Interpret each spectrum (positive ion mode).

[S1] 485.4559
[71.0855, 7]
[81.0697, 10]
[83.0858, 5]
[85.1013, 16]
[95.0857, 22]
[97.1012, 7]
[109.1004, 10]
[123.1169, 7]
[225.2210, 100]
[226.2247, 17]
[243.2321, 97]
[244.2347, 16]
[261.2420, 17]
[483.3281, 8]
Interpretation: Composition C30H61O4+; not identified further. Estimated probability 0.99. Elutes at 903 s.
Peak assignments: 71.0855: C5H11+; 81.0697: C6H9+; 83.0858: C6H11+; 85.1013: C6H13+; 95.0857: C7H11+; 97.1012: C7H13+; 109.1004: C8H13+; 123.1169: C9H15+; 225.2210: C15H29O+; 243.2321: C15H31O2+; 261.2420: C15H33O3+

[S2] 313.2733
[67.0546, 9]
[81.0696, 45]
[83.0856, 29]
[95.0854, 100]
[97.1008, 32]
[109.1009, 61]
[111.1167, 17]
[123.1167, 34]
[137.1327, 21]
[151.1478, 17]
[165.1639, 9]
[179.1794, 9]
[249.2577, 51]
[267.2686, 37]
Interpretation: Composition C19H37O3+; not identified further. Likely class: Fatty Acyls. Estimated probability 1.00. Elutes at 911 s.
Peak assignments: 67.0546: C5H7+; 81.0696: C6H9+; 83.0856: C6H11+; 95.0854: C7H11+; 97.1008: C7H13+; 109.1009: C8H13+; 111.1167: C8H15+; 123.1167: C9H15+; 137.1327: C10H17+; 151.1478: C11H19+; 165.1639: C12H21+; 179.1794: C13H23+; 249.2577: C18H33+; 267.2686: C18H35O+

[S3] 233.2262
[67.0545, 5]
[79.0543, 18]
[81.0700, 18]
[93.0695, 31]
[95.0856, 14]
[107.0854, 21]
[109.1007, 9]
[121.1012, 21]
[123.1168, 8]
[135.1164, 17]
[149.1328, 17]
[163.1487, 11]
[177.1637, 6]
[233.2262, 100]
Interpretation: Composition C17H29+; not identified further. Estimated probability 1.00. Elutes at 931 s.
Peak assignments: 67.0545: C5H7+; 79.0543: C6H7+; 81.0700: C6H9+; 93.0695: C7H9+; 95.0856: C7H11+; 107.0854: C8H11+; 109.1007: C8H13+; 121.1012: C9H13+; 123.1168: C9H15+; 135.1164: C10H15+; 149.1328: C11H17+; 163.1487: C12H19+; 177.1637: C13H21+; 233.2262: C17H29+ (precursor)

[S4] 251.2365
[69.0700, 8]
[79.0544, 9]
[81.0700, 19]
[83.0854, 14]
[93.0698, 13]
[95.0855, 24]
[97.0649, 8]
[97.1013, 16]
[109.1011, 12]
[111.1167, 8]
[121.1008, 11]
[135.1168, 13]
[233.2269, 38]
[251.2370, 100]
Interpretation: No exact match. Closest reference: FA 18:1 ([M+H-H2O]+ 265.2526), shifted by -14.0157 (-CH2). That gives C17H31O+. Elutes at 932 s.
Peak assignments: 69.0700: C5H9+; 79.0544: C6H7+; 81.0700: C6H9+; 83.0854: C6H11+; 93.0698: C7H9+; 95.0855: C7H11+; 97.0649: C6H9O+; 97.1013: C7H13+; 109.1011: C8H13+; 111.1167: C8H15+; 121.1008: C9H13+; 135.1168: C10H15+; 233.2269: C17H29+; 251.2370: C17H31O+ (precursor)

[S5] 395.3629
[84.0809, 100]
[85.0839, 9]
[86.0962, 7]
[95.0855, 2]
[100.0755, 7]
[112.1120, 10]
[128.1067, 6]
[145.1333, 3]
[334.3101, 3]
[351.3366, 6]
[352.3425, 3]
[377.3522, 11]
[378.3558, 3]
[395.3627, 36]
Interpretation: Composition C24H47N2O2+; not identified further. Estimated probability 0.99. Elutes at 933 s.
Peak assignments: 84.0809: C5H10N+; 86.0962: C5H12N+; 100.0755: C5H10NO+; 112.1120: C7H14N+; 128.1067: C7H14NO+; 351.3366: C22H43N2O+; 377.3522: C24H45N2O+; 395.3627: C24H47N2O2+ (precursor)

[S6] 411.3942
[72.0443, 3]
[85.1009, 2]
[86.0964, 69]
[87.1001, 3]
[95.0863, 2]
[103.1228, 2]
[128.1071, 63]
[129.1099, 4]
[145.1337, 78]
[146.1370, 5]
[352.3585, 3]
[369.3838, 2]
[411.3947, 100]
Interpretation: Likely formula C25H50N2O2 ([M+H]+, ion C25H51N2O2+). Estimated probability 0.99. Elutes at 936 s.
Structure candidates for C25H50N2O2 [M+H]+, most likely first: CCCCCCCCCCCCCCCCCC(=O)NCCCCCNC(C)=O (in silico), p=21%; none of these, p=79%
Peak assignments: 72.0443: C3H6NO+; 86.0964: C5H12N+; 128.1071: C7H14NO+; 145.1337: C7H17N2O+; 411.3947: C25H51N2O2+ (precursor)

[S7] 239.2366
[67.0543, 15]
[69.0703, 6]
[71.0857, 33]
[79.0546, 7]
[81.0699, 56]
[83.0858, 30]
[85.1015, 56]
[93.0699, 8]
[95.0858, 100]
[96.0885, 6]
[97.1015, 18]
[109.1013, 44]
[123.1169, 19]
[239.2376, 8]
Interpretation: Composition C16H31O+; not identified further. Likely class: Fatty Acyls. May be an in-source fragment. Estimated probability 1.00. Elutes at 949 s.
Peak assignments: 67.0543: C5H7+; 69.0703: C5H9+; 71.0857: C5H11+; 79.0546: C6H7+; 81.0699: C6H9+; 83.0858: C6H11+; 85.1015: C6H13+; 93.0699: C7H9+; 95.0858: C7H11+; 97.1015: C7H13+; 109.1013: C8H13+; 123.1169: C9H15+; 239.2376: C16H31O+ (precursor)

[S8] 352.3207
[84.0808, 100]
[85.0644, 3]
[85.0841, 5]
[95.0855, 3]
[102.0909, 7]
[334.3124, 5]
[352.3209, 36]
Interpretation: Composition C22H42NO2+; not identified further. Estimated probability 0.99. Elutes at 952 s.
Peak assignments: 84.0808: C5H10N+; 102.0909: C5H12NO+; 352.3209: C22H42NO2+ (precursor)

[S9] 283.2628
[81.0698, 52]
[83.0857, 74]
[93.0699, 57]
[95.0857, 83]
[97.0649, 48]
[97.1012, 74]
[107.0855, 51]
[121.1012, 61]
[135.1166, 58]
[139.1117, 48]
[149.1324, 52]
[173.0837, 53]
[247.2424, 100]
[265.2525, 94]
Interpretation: Composition C18H35O2+; not identified further. Estimated probability 1.00. Elutes at 964 s.
Peak assignments: 81.0698: C6H9+; 83.0857: C6H11+; 93.0699: C7H9+; 95.0857: C7H11+; 97.0649: C6H9O+; 97.1012: C7H13+; 107.0855: C8H11+; 121.1012: C9H13+; 135.1166: C10H15+; 139.1117: C9H15O+; 149.1324: C11H17+; 247.2424: C18H31+; 265.2525: C18H33O+

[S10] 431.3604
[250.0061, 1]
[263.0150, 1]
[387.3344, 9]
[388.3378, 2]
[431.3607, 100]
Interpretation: Composition C25H48N2NaO2+; not identified further. Another ion of the same compound would help confirm this. Estimated probability 0.93. Elutes at 966 s.
Peak assignments: 387.3344: C23H44N2NaO+; 431.3607: C25H48N2NaO2+ (precursor)

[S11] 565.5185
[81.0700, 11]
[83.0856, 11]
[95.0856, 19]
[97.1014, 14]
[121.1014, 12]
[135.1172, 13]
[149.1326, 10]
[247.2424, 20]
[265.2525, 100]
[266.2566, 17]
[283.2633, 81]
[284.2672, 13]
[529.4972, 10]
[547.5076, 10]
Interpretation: Composition C36H69O4+; not identified further. Likely class: Fatty Acyls. Estimated probability 1.00. Elutes at 966 s.
Peak assignments: 81.0700: C6H9+; 83.0856: C6H11+; 95.0856: C7H11+; 97.1014: C7H13+; 121.1014: C9H13+; 135.1172: C10H15+; 149.1326: C11H17+; 247.2424: C18H31+; 265.2525: C18H33O+; 283.2633: C18H35O2+; 529.4972: C36H65O2+; 547.5076: C36H67O3+

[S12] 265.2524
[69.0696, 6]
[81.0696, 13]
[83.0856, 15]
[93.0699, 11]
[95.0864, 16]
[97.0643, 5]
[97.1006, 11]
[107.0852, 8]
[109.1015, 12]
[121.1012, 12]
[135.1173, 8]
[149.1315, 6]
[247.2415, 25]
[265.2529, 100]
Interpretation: Composition C18H33O+; not identified further. Likely class: Fatty Acyls. Estimated probability 1.00. Elutes at 966 s.
Peak assignments: 69.0696: C5H9+; 81.0696: C6H9+; 83.0856: C6H11+; 93.0699: C7H9+; 95.0864: C7H11+; 97.0643: C6H9O+; 97.1006: C7H13+; 107.0852: C8H11+; 109.1015: C8H13+; 121.1012: C9H13+; 135.1173: C10H15+; 149.1315: C11H17+; 247.2415: C18H31+; 265.2529: C18H33O+ (precursor)

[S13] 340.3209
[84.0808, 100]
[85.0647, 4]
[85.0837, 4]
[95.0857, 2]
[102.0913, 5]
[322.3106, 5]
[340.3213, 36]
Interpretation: Likely formula C21H41NO2 ([M+H]+, ion C21H42NO2+). Estimated probability 0.78. Elutes at 966 s.
Structure candidates for C21H41NO2 [M+H]+, most likely first: N-(4-oxopentyl)hexadecanamide, CCCCCCCCCCCCCCCC(=O)NCCCC(C)=O, p=44%; none of these, p=56%
Peak assignments: 84.0808: C5H10N+; 85.0647: C5H9O+; 102.0913: C5H12NO+; 322.3106: C21H40NO+; 340.3213: C21H42NO2+ (precursor)

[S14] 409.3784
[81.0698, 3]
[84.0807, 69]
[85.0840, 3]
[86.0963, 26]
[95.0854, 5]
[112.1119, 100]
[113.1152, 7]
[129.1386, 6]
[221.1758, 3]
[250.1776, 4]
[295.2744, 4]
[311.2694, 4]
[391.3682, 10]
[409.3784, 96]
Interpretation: Composition C25H49N2O2+; not identified further. Estimated probability 0.95. Elutes at 967 s.
Peak assignments: 84.0807: C5H10N+; 86.0963: C5H12N+; 95.0854: C7H11+; 112.1119: C7H14N+; 129.1386: C7H17N2+; 391.3682: C25H47N2O+; 409.3784: C25H49N2O2+ (precursor)

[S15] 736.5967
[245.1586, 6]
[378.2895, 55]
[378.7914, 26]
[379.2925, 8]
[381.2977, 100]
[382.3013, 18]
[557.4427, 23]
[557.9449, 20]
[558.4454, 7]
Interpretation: No confident match or formula. Elutes at 974 s.

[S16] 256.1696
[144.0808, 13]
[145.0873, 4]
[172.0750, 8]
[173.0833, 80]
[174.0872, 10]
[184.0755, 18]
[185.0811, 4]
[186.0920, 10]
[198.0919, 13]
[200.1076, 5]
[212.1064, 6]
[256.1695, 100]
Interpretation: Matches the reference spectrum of 2-(2-Heptenyl)-3-methyl-4-quinolinol. Formula C17H21NO, ion [M+H]+, structure Cc1c(CC=CCCCC)[nH]c2ccccc2c1=O. Belongs to Quinolines and derivatives. Elutes at 983 s.
Peak assignments: 144.0808: C10H10N+; 172.0750: C11H10NO+ (piece *Cc1[nH]c2ccccc2c(=O)c1C); 173.0833: C11H11NO+•; 184.0755: C12H10NO+; 186.0920: C12H12NO+; 198.0919: C13H12NO+ (piece *C=CCc1[nH]c2ccccc2c(=O)c1C); 200.1076: C13H14NO+ (piece *C=CCc1[nH]c2ccccc2c(=O)c1C); 212.1064: C14H14NO+; 256.1695: C17H22NO+ (precursor)

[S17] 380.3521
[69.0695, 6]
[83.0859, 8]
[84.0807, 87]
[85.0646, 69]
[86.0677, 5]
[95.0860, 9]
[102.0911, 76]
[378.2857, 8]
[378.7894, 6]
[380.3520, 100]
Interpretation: Composition C24H46NO2+; not identified further. Estimated probability 0.99. Elutes at 984 s.
Peak assignments: 69.0695: C5H9+; 83.0859: C6H11+; 84.0807: C5H10N+; 85.0646: C5H9O+; 95.0860: C7H11+; 102.0911: C5H12NO+; 380.3520: C24H46NO2+ (precursor)

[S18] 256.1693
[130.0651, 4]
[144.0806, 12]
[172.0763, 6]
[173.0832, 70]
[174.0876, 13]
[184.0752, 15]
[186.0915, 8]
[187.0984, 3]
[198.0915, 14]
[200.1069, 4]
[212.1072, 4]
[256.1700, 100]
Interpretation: Level 2: 2-(2-Heptenyl)-3-methyl-4-quinolinol | C17H21NO | [M+H]+ | CCCCC=CCc1[nH]c2ccccc2c(=O)c1C. Belongs to Quinolines and derivatives. Elutes at 1013 s.
Peak assignments: 130.0651: C9H8N+; 144.0806: C10H10N+; 172.0763: C11H10NO+ (piece *Cc1[nH]c2ccccc2c(=O)c1C); 173.0832: C11H11NO+•; 184.0752: C12H10NO+; 186.0915: C12H12NO+; 198.0915: C13H12NO+ (piece *C=CCc1[nH]c2ccccc2c(=O)c1C); 200.1069: C13H14NO+ (piece *C=CCc1[nH]c2ccccc2c(=O)c1C); 212.1072: C14H14NO+; 256.1700: C17H22NO+ (precursor)

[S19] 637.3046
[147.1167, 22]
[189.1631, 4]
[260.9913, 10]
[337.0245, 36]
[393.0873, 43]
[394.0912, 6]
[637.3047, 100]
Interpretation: Unknown. Elutes at 1013 s.

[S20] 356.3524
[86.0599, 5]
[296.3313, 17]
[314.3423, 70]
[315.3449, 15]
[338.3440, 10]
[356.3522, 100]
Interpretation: Likely formula C22H45NO2 ([M+H]+, ion C22H46NO2+). Estimated probability 0.72. Elutes at 1016 s.
Peak assignments: 86.0599: C4H8NO+; 296.3313: C20H42N+; 314.3423: C20H44NO+; 356.3522: C22H46NO2+ (precursor)

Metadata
Organism: Burkholderia
Instrument: impact
Run details: time: 48 h; extract: ethyl acetate; medium: LB
Project: Burkholderia trimethoprim LB
Keywords: Burkholderia, Trimethoprim
